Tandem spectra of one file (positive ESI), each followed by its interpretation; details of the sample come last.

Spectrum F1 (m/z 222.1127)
222.113 100 C12H16NO3+ precursor
200.973 15
182.962 4
178.123 53 C11H16NO+ (loss of CO2)
177.956 9
165.055 28 C9H9O3+ (loss of C3H7N)
164.921 6
163.112 26 C11H15O+ (loss of CHNO2)
163.039 10 C9H7O3+ (loss of C3H9N)
159.969 12
156.983 5
155.975 15
141.959 15
137.965 8
135.044 14 C8H7O2+ (loss of C4H9NO)
131.975 5
121.065 16 C8H9O+ (loss of C4H7NO2)
120.053 6
119.049 55 C8H7O+ (loss of C4H9NO2)
118.041 4
114.948 3
113.964 16
93.070 20 C7H9+ (loss of C5H7NO3)
91.054 25 C7H7+ (loss of C5H9NO3)
79.054 8 C6H7+ (loss of C6H9NO3)
60.081 8 C3H10N+ (loss of C9H6O3)
59.073 4
58.066 49 C3H8N+ (loss of C9H8O3)
Call: Composition C12H16NO3+; not identified further. Confidence 1.00. Observed at 3.7 min.

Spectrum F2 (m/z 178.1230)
178.123 100 C11H16NO+ precursor
153.996 6
148.149 8
137.096 11 C9H13O+ (loss of C2H3N)
131.975 9
121.102 7 C9H13+ (loss of C2H3NO)
119.049 47 C8H7O+ (loss of C3H9N)
115.845 6
108.122 7
102.937 7
91.054 8 C7H7+ (loss of C4H9NO)
88.022 28
58.066 21 C3H8N+ (loss of C8H8O)
Call: Composition C11H16NO+; not identified further. Confidence 1.00. Observed at 3.8 min.
Ranked candidates for C11H16NO [M]+: (2-formylphenyl)methyl-trimethylazanium, C[N+](C)(C)Cc1ccccc1C=O, p=0.19; trimethyl(phenacyl)azanium, C[N+](C)(C)CC(=O)c1ccccc1, p=0.18; (4-formylphenyl)methyl-trimethylazanium, C[N+](C)(C)Cc1ccc(C=O)cc1, p=0.05; (3-formylphenyl)methyl-trimethylazanium, C[N+](C)(C)Cc1cccc(C=O)c1, p=0.04; none of these, p=0.54

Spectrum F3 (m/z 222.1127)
222.113 100 C12H16NO3+ precursor
217.802 3
200.973 17
181.086 23 C10H13O3+ (loss of C2H3N)
179.127 6
178.123 47 C11H16NO+ (loss of CO2)
177.957 13
165.055 39 C9H9O3+ (loss of C3H7N)
164.921 3
163.039 13 C9H7O3+ (loss of C3H9N)
159.969 18
159.946 4
156.983 9
155.975 22
141.959 25
137.965 7
135.044 18 C8H7O2+ (loss of C4H9NO)
131.975 4
121.065 16 C8H9O+ (loss of C4H7NO2)
120.053 4
119.049 65 C8H7O+ (loss of C4H9NO2)
113.964 23
93.070 27 C7H9+ (loss of C5H7NO3)
91.054 25 C7H7+ (loss of C5H9NO3)
79.054 4 C6H7+ (loss of C6H9NO3)
60.081 11 C3H10N+ (loss of C9H6O3)
59.073 6
58.066 62 C3H8N+ (loss of C9H8O3)
Call: Composition C12H16NO3+; not identified further. Confidence 1.00. Observed at 4.0 min.

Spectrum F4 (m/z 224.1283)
224.128 100 C12H18NO3+ precursor
207.138 2
200.973 15
182.962 3
179.126 3
177.956 6
166.058 3
165.055 42 C9H9O3+ (loss of C3H9N)
164.042 2
162.007 4
159.969 9
156.983 4
155.975 14
153.959 3
143.997 4
141.959 13
137.964 3
131.975 4
122.068 2
121.065 24 C8H9O+ (loss of C4H9NO2)
119.049 7 C8H7O+ (loss of C4H11NO2)
113.964 15
94.073 2
93.070 33 C7H9+ (loss of C5H9NO3)
84.960 4
79.054 8 C6H7+ (loss of C6H11NO3)
60.081 7 C3H10N+ (loss of C9H8O3)
58.066 15 C3H8N+ (loss of C9H10O3)
Call: Composition C12H18NO3+; not identified further. Confidence 1.00. Observed at 3.6 min.

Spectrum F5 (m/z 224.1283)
224.128 100 C12H18NO3+ precursor
200.973 13
182.963 3
181.086 9 C10H13O3+ (loss of C2H5N)
179.126 3
177.957 7
166.058 4
165.055 48 C9H9O3+ (loss of C3H9N)
162.008 3
159.969 8
156.983 7
155.975 14
141.959 14
137.965 6
121.101 3 C9H13+ (loss of C3H5NO3)
121.065 23 C8H9O+ (loss of C4H9NO2)
119.049 5 C8H7O+ (loss of C4H11NO2)
113.964 18
109.101 3 C8H13+ (loss of C4H5NO3)
107.086 4 C8H11+ (loss of C4H7NO3)
94.073 4
93.070 39 C7H9+ (loss of C5H9NO3)
91.054 6 C7H7+ (loss of C5H11NO3)
90.977 3
84.960 3
79.054 14 C6H7+ (loss of C6H11NO3)
60.081 7 C3H10N+ (loss of C9H8O3)
58.066 11 C3H8N+ (loss of C9H10O3)
Call: Composition C12H18NO3+; not identified further. Confidence 1.00. Observed at 3.9 min.
